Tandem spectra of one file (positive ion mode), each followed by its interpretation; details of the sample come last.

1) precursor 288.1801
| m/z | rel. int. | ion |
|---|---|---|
| 84.081 | 47 | C5H10N+ |
| 86.097 | 27 | C5H12N+ |
| 128.071 | 100 | C6H10NO2+ |
| 147.144 | 22 |  |
| 156.065 | 46 | C7H10NO3+ |
| 174.076 | 79 | C7H12NO4+ |
Annotation: Likely formula C14H25NO5 ([M+H]+, ion C14H26NO5+). Elutes at 165 s.

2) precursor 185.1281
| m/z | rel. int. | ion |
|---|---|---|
| 72.081 | 4 |  |
| 84.960 | 5 |  |
| 86.097 | 100 | C5H12N+ (C4H5NO2 lost) |
| 91.055 | 2 |  |
| 95.049 | 2 |  |
| 106.981 | 2 |  |
| 143.086 | 2 |  |
| 157.102 | 2 |  |
| 157.134 | 15 | C8H17N2O+ (CO lost) |
| 175.058 | 2 |  |
Annotation: Ion formula C9H17N2O2+; adduct and structure open. Elutes at 166 s.

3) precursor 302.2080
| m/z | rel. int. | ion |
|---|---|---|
| 51.977 | 4 |  |
| 70.066 | 8 | C4H8N+ |
| 86.097 | 66 | C5H12N+ |
| 132.102 | 15 | C6H14NO2+ |
| 143.118 | 100 | C7H15N2O+ |
| 171.113 | 15 | C8H15N2O2+ |
| 181.003 | 5 |  |
Annotation: Likely formula C14H27N3O4 ([M+H]+, ion C14H28N3O4+). Elutes at 166 s.
Structure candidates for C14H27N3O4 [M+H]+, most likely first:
- Gly-Ile-Ile, CCC(C)C(NC(=O)C(NC(=O)CN)C(C)CC)C(=O)O: 17%
- Gly-Leu-Ile, CCC(C)C(NC(=O)C(CC(C)C)NC(=O)CN)C(=O)O: 5%
- Gly-Ile-Leu, CCC(C)C(NC(=O)CN)C(=O)NC(CC(C)C)C(=O)O: 4%
- other: 74%

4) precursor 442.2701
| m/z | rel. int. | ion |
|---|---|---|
| 58.066 | 1 |  |
| 70.066 | 2 |  |
| 72.081 | 43 | C4H10N+ |
| 73.973 | 1 |  |
| 84.081 | 1 |  |
| 86.097 | 4 |  |
| 91.085 | 1 |  |
| 100.076 | 1 |  |
| 104.927 | 1 |  |
| 107.049 | 14 | C7H7O+ |
| 112.112 | 3 |  |
| 129.102 | 2 |  |
| 148.076 | 2 |  |
| 149.059 | 7 | C9H9O2+ |
| 152.201 | 1 |  |
| 205.134 | 18 | C12H17N2O+ |
| 206.118 | 100 | C12H16NO2+ |
| 207.121 | 6 |  |
| 220.134 | 8 | C13H18NO2+ |
| 223.144 | 4 |  |
| 276.207 | 8 | C16H26N3O+ |
| 277.190 | 8 |  |
| 292.058 | 1 |  |
| 294.217 | 5 | C16H28N3O2+ |
| 425.243 | 6 | C25H33N2O4+ (NH3 lost) |
| 428.278 | 2 |  |
| 442.270 | 50 | precursor |
Annotation: Likely formula C25H35N3O4 ([M+H]+, ion C25H36N3O4+). Likely class: Phenols. Elutes at 167 s.
Structure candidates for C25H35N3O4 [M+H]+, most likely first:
- NCCCCN(CCCNC(=O)CCc1ccc(O)cc1)C(=O)CCc1ccc(O)cc1 (in silico): 17%
- O=C(CCc1ccc(O)cc1)NCCCCNCCCNC(=O)CCc1ccc(O)cc1 (in silico): 3%
- other: 80%

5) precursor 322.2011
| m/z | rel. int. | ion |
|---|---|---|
| 55.055 | 12 | C4H7+ |
| 83.050 | 7 | C5H7O+ |
| 84.081 | 4 | C5H10N+ |
| 101.060 | 22 | C5H9O2+ |
| 108.081 | 6 | C7H10N+ |
| 164.070 | 9 | C9H10NO2+ |
| 182.081 | 9 | C9H12NO3+ |
| 196.097 | 8 | C10H14NO3+ |
| 203.994 | 4 |  |
| 204.138 | 37 | C13H18NO+ |
| 222.149 | 32 | C13H20NO2+ |
| 239.143 | 4 | C17H19O+ (CH9NO3 lost) |
| 240.106 | 4 |  |
| 303.170 | 6 |  |
| 322.202 | 100 | precursor |
Annotation: Ion formula C18H28NO4+; adduct and structure open. Elutes at 168 s.

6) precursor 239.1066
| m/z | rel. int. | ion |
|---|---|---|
| 54.067 | 2 |  |
| 107.050 | 4 | C7H7O+ |
| 131.049 | 7 | C9H7O+ |
| 145.065 | 3 | C10H9O+ (C6H6O lost) |
| 178.078 | 3 |  |
| 181.102 | 4 | C14H13+ (C2H2O2 lost) |
| 183.080 | 2 | C13H11O+ (C3H4O lost) |
| 183.118 | 3 | C14H15+ (C2O2 lost) |
| 192.138 | 3 |  |
| 193.102 | 15 | C15H13+ (CH2O2 lost) |
| 196.088 | 8 | C14H12O+• |
| 197.095 | 3 | C14H13O+ (C2H2O lost) |
| 206.073 | 5 |  |
| 211.075 | 54 | C14H11O2+ (C2H4 lost) |
| 211.111 | 19 |  |
| 212.079 | 5 |  |
| 220.133 | 5 |  |
| 220.969 | 2 |  |
| 221.096 | 23 | C16H13O+ (H2O lost) |
| 224.083 | 25 | C15H12O2+• |
| 239.107 | 100 | precursor |
Annotation: Ion formula C16H15O2+; adduct and structure open. Elutes at 170 s.

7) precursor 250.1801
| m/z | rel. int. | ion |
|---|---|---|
| 55.055 | 13 | C4H7+ |
| 59.050 | 3 | C3H7O+ |
| 61.957 | 2 |  |
| 67.055 | 2 |  |
| 71.050 | 6 | C4H7O+ |
| 81.070 | 3 | C6H9+ |
| 83.050 | 6 | C5H7O+ |
| 95.086 | 3 | C7H11+ |
| 101.060 | 22 | C5H9O2+ |
| 123.081 | 5 | C8H11O+ |
| 150.128 | 59 | C10H16N+ |
| 160.815 | 2 |  |
| 161.965 | 2 |  |
| 162.935 | 2 |  |
| 207.113 | 3 |  |
| 218.839 | 2 |  |
| 232.934 | 2 |  |
| 233.117 | 3 |  |
| 250.180 | 100 | precursor |
Annotation: Ion formula C15H24NO2+; adduct and structure open. Elutes at 171 s.

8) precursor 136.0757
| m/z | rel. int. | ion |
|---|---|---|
| 55.019 | 7 | C3H3O+ (C5H7N lost) |
| 67.055 | 14 | C5H7+ (C3H3NO lost) |
| 79.055 | 29 | C6H7+ (C2H3NO lost) |
| 81.070 | 13 | C6H9+ (C2HNO lost) |
| 89.924 | 4 |  |
| 91.055 | 53 | C7H7+ (CH3NO lost) |
| 93.070 | 33 | C7H9+ (HNCO lost) |
| 95.050 | 11 | C6H7O+ (C2H3N lost) |
| 105.070 | 8 |  |
| 107.049 | 7 | C7H7O+ (CH3N lost) |
| 107.086 | 25 |  |
| 108.081 | 8 | C7H10N+ (CO lost) |
| 109.065 | 7 | C7H9O+ (HCN lost) |
| 111.969 | 3 |  |
| 117.070 | 8 |  |
| 119.049 | 19 | C8H7O+ (NH3 lost) |
| 126.056 | 4 |  |
| 136.076 | 100 | precursor |
Annotation: Ion formula C8H10NO+; adduct and structure open. Elutes at 172 s.

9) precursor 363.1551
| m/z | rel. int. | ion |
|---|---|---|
| 55.970 | 1 |  |
| 60.045 | 1 |  |
| 70.066 | 4 |  |
| 81.070 | 2 |  |
| 86.097 | 3 |  |
| 93.070 | 2 |  |
| 108.081 | 3 |  |
| 110.071 | 3 |  |
| 115.153 | 2 |  |
| 122.097 | 4 |  |
| 124.076 | 3 |  |
| 136.076 | 6 | C8H10NO+ |
| 148.075 | 3 |  |
| 152.070 | 47 | C8H10NO2+ |
| 166.086 | 43 | C9H12NO2+ |
| 167.089 | 3 |  |
| 168.066 | 5 | C8H10NO3+ |
| 181.102 | 2 |  |
| 184.972 | 2 |  |
| 194.081 | 100 | C10H12NO3+ |
| 195.085 | 7 |  |
| 196.096 | 3 |  |
| 204.032 | 3 |  |
| 263.181 | 2 |  |
| 275.139 | 10 | C15H19N2O3+ (C3H4O3 lost) |
| 285.121 | 2 |  |
| 296.274 | 2 |  |
| 303.134 | 11 | C16H19N2O4+ (C2H4O2 lost) |
| 317.149 | 5 | C17H21N2O4+ (CH2O2 lost) |
| 332.153 | 2 |  |
| 335.157 | 3 |  |
| 345.144 | 9 | C18H21N2O5+ (H2O lost) |
Annotation: Ion formula probably C18H23N2O6+. Elutes at 174 s.

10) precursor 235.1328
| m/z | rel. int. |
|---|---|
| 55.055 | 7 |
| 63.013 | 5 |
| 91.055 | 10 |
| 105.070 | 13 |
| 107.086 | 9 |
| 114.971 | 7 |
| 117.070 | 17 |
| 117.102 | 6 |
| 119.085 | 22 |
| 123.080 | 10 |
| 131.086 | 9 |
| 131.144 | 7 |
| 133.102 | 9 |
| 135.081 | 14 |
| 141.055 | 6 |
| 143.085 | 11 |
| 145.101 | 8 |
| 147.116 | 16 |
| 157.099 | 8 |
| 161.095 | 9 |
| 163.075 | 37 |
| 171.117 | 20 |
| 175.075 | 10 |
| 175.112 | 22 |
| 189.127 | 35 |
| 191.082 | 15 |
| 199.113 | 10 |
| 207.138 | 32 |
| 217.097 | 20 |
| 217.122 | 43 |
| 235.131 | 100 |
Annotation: Not annotated. Elutes at 174 s.

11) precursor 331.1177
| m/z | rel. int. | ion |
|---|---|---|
| 70.066 | 2 |  |
| 81.070 | 3 |  |
| 85.040 | 7 |  |
| 86.097 | 2 |  |
| 95.086 | 3 |  |
| 105.070 | 4 |  |
| 107.086 | 4 |  |
| 109.101 | 4 |  |
| 119.086 | 4 |  |
| 121.065 | 5 | C8H9O+ |
| 121.101 | 3 |  |
| 123.044 | 17 | C7H7O2+ |
| 131.086 | 3 |  |
| 133.101 | 5 | C10H13+ |
| 147.116 | 3 |  |
| 149.060 | 100 | C9H9O2+ |
| 150.063 | 6 |  |
| 157.101 | 2 |  |
| 159.117 | 3 |  |
| 161.060 | 5 | C10H9O2+ |
| 165.054 | 11 | C9H9O3+ |
| 173.117 | 4 |  |
| 173.131 | 2 |  |
| 177.054 | 2 |  |
| 225.163 | 2 |  |
| 249.091 | 3 |  |
| 277.084 | 3 |  |
| 285.183 | 3 |  |
| 295.095 | 13 |  |
| 295.205 | 3 |  |
| 313.106 | 12 | C18H17O5+ (H2O lost) |
| 313.181 | 2 |  |
| 313.215 | 4 |  |
| 314.109 | 2 |  |
| 327.865 | 2 |  |
| 331.117 | 5 | precursor |
Annotation: Likely formula C18H18O6 ([M+H]+, ion C18H19O6+). Elutes at 176 s.
Structure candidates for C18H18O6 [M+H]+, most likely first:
- 3,4-bis[(3,4-dihydroxyphenyl)methyl]oxolan-2-one, O=C1OCC(Cc2ccc(O)c(O)c2)C1Cc1ccc(O)c(O)c1: 13%
- O=C1OCC(Cc2cc(O)cc(O)c2)C1Cc1cc(O)cc(O)c1 (in silico): 6%
- other: 81%

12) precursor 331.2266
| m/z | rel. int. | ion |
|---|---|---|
| 67.055 | 5 | C5H7+ |
| 81.070 | 16 | C6H9+ |
| 85.065 | 5 | C5H9O+ |
| 86.097 | 6 |  |
| 91.055 | 6 | C7H7+ |
| 93.071 | 13 | C7H9+ |
| 95.086 | 14 | C7H11+ |
| 105.070 | 16 | C8H9+ |
| 107.086 | 13 | C8H11+ |
| 109.102 | 7 | C8H13+ |
| 119.086 | 7 | C9H11+ |
| 121.102 | 8 | C9H13+ |
| 123.044 | 18 | C7H7O2+ |
| 131.086 | 10 | C10H11+ |
| 133.101 | 10 | C10H13+ |
| 135.117 | 10 | C10H15+ |
| 145.101 | 9 | C11H13+ |
| 147.117 | 27 | C11H15+ |
| 149.060 | 100 | C9H9O2+ |
| 157.101 | 8 | C12H13+ |
| 159.117 | 7 | C12H15+ |
| 161.060 | 6 | C10H9O2+ |
| 163.111 | 8 |  |
| 165.054 | 8 | C9H9O3+ |
| 171.117 | 7 | C13H15+ |
| 185.132 | 5 |  |
| 197.133 | 5 | C15H17+ |
| 211.149 | 8 | C16H19+ |
| 253.195 | 7 | C19H25+ (C2H6O3 lost) |
| 271.205 | 5 | C19H27O+ (C2H4O2 lost) |
| 285.184 | 6 |  |
| 295.097 | 12 |  |
| 295.205 | 7 | C21H27O+ (2 H2O lost) |
| 313.108 | 17 |  |
| 313.214 | 21 |  |
| 331.227 | 66 | precursor |
Annotation: Ion formula C21H31O3+; adduct and structure open. Elutes at 179 s.

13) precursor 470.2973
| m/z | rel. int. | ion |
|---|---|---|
| 70.066 | 53 | C4H8N+ |
| 72.081 | 6 | C4H10N+ |
| 84.045 | 6 | C4H6NO+ |
| 86.042 | 6 |  |
| 86.097 | 22 | C5H12N+ |
| 101.071 | 12 | C4H9N2O+ |
| 143.118 | 18 | C7H15N2O+ |
| 169.099 | 6 |  |
| 171.113 | 18 | C8H15N2O2+ |
| 183.112 | 11 | C9H15N2O2+ |
| 196.936 | 6 |  |
| 197.129 | 8 | C10H17N2O2+ |
| 229.155 | 100 | C11H21N2O3+ |
| 230.155 | 7 |  |
| 238.250 | 6 |  |
| 242.151 | 7 | C11H20N3O3+ |
| 243.135 | 8 |  |
| 300.191 | 7 |  |
Annotation: Likely formula C22H39N5O6 ([M+H]+, ion C22H40N5O6+). Elutes at 179 s.

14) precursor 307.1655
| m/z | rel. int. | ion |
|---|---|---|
| 55.055 | 2 |  |
| 67.055 | 2 |  |
| 70.066 | 2 |  |
| 81.070 | 3 |  |
| 84.081 | 2 |  |
| 92.990 | 1 |  |
| 113.060 | 1 |  |
| 119.086 | 2 |  |
| 123.081 | 2 |  |
| 124.076 | 6 | C7H10NO+ |
| 126.091 | 6 | C7H12NO+ |
| 136.076 | 12 | C8H10NO+ |
| 138.091 | 30 | C8H12NO+ |
| 152.071 | 16 | C8H10NO2+ |
| 164.070 | 100 | C9H10NO2+ |
| 165.073 | 4 |  |
| 166.086 | 2 |  |
| 170.080 | 4 |  |
| 182.081 | 23 | C9H12NO3+ |
| 229.265 | 2 |  |
| 271.171 | 2 |  |
| 289.153 | 5 |  |
| 289.180 | 5 |  |
Annotation: Ion formula C16H23N2O4+; adduct and structure open. Elutes at 180 s.

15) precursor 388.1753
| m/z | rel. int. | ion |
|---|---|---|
| 84.081 | 8 | C5H10N+ |
| 86.097 | 9 | C5H12N+ |
| 93.070 | 7 | C7H9+ |
| 118.086 | 6 | C5H12NO2+ |
| 121.065 | 38 | C8H9O+ |
| 180.101 | 7 |  |
| 224.127 | 23 | C12H18NO3+ |
| 236.093 | 9 | C12H14NO4+ |
| 250.107 | 53 | C13H16NO4+ |
| 251.109 | 5 |  |
| 268.118 | 8 | C13H18NO5+ |
| 268.734 | 5 |  |
| 318.737 | 6 |  |
| 388.175 | 100 | precursor |
Annotation: Ion formula C21H26NO6+; adduct and structure open. Elutes at 180 s.

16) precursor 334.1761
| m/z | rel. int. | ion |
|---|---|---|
| 51.071 | 1 |  |
| 67.055 | 1 |  |
| 70.066 | 2 |  |
| 72.082 | 1 |  |
| 81.070 | 3 | C6H9+ |
| 84.081 | 2 |  |
| 84.904 | 1 |  |
| 95.086 | 3 | C7H11+ |
| 105.070 | 1 |  |
| 107.086 | 2 |  |
| 109.065 | 2 |  |
| 109.101 | 2 |  |
| 119.086 | 1 |  |
| 121.101 | 2 |  |
| 131.085 | 1 |  |
| 145.101 | 1 |  |
| 147.116 | 1 |  |
| 149.096 | 1 |  |
| 166.086 | 2 |  |
| 194.082 | 2 |  |
| 218.092 | 3 | C11H12N3O2+ |
| 228.068 | 2 |  |
| 274.155 | 51 | C15H20N3O2+ (C2H4O2 lost) |
| 275.157 | 4 |  |
| 280.262 | 1 |  |
| 288.171 | 2 |  |
| 298.273 | 2 |  |
| 316.165 | 64 | C17H22N3O3+ (H2O lost) |
| 316.283 | 2 |  |
| 317.168 | 5 |  |
| 334.175 | 100 | precursor |
Annotation: Ion formula probably C17H24N3O4+. Elutes at 182 s.

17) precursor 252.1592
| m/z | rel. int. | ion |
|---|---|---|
| 56.966 | 2 |  |
| 69.071 | 2 |  |
| 79.055 | 2 |  |
| 81.070 | 2 |  |
| 95.049 | 2 |  |
| 95.086 | 2 | C7H11+ |
| 105.070 | 3 | C8H9+ |
| 119.086 | 2 |  |
| 121.065 | 3 | C8H9O+ |
| 123.080 | 3 | C8H11O+ |
| 129.951 | 2 |  |
| 131.086 | 2 | C10H11+ |
| 133.065 | 3 | C9H9O+ |
| 137.060 | 2 | C8H9O2+ |
| 144.000 | 2 |  |
| 145.101 | 2 |  |
| 147.081 | 2 | C10H11O+ |
| 149.084 | 3 |  |
| 149.095 | 2 | C10H13O+ |
| 157.101 | 3 | C12H13+ (C2H9NO3 lost) |
| 165.113 | 2 |  |
| 169.101 | 3 | C13H13+ (CH9NO3 lost) |
| 171.117 | 3 | C13H15+ (CH7NO3 lost) |
| 181.101 | 2 | C14H13+ (H9NO3 lost) |
| 193.086 | 4 | C11H13O3+ (C3H9N lost) |
| 195.116 | 4 |  |
| 197.096 | 2 |  |
| 198.108 | 2 |  |
| 206.154 | 53 | C13H20NO+ (CH2O2 lost) |
| 217.121 | 3 |  |
| 234.149 | 46 | C14H20NO2+ (H2O lost) |
| 235.151 | 3 |  |
| 252.159 | 100 | precursor |
Annotation: Likely formula C14H21NO3 ([M+H]+, ion C14H22NO3+). Elutes at 183 s.
Structure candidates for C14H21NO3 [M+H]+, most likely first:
- CC(C)CC(NCCc1ccc(O)cc1)C(=O)O: 10%
- 8-(5-hydroxy-6-methyl-2-pyridinyl)octanoic acid, Cc1nc(CCCCCCCC(=O)O)ccc1O: 6%
- 2-[(2-hydroxy-2-phenylethyl)amino]-4-methylpentanoic acid, CC(C)CC(NCC(O)c1ccccc1)C(=O)O: 5%
- other: 79%

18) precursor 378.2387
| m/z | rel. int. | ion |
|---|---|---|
| 51.911 | 3 |  |
| 72.081 | 33 | C4H10N+ |
| 72.948 | 4 |  |
| 81.104 | 4 |  |
| 84.082 | 5 | C5H10N+ |
| 86.097 | 100 | C5H12N+ |
| 120.081 | 11 | C8H10N+ |
| 166.086 | 8 | C9H12NO2+ |
| 185.165 | 61 | C10H21N2O+ |
| 213.159 | 28 | C11H21N2O2+ |
| 214.165 | 5 |  |
| 233.165 | 7 | C14H21N2O+ |
Annotation: Likely formula C20H31N3O4 ([M+H]+, ion C20H32N3O4+). Elutes at 184 s.
Structure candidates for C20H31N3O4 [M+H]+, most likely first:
- Ile-Val-Phe, CCC(C)C(N)C(=O)NC(C(=O)NC(Cc1ccccc1)C(=O)O)C(C)C: 44%
- Leu-Val-Phe, CC(C)CC(N)C(=O)NC(C(=O)NC(Cc1ccccc1)C(=O)O)C(C)C: 4%
- Val-Ile-Phe, CCC(C)C(NC(=O)C(N)C(C)C)C(=O)NC(Cc1ccccc1)C(=O)O: 3%
- other: 49%

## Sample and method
Organism: Rattus norvegicus
Acquired on: Q Exactive
Sample metadata: treatment: control diet; extract: methanol-water methanol-water (1:1); strain: Sprague Dawley; time: time point 2; material: feces; latitude and longitude as deposited: 42.06 N, 87.67 W; method: C18 reverse phase, positive mode, Q Exactive
Data set: ONR Primary - Stool and Plasma
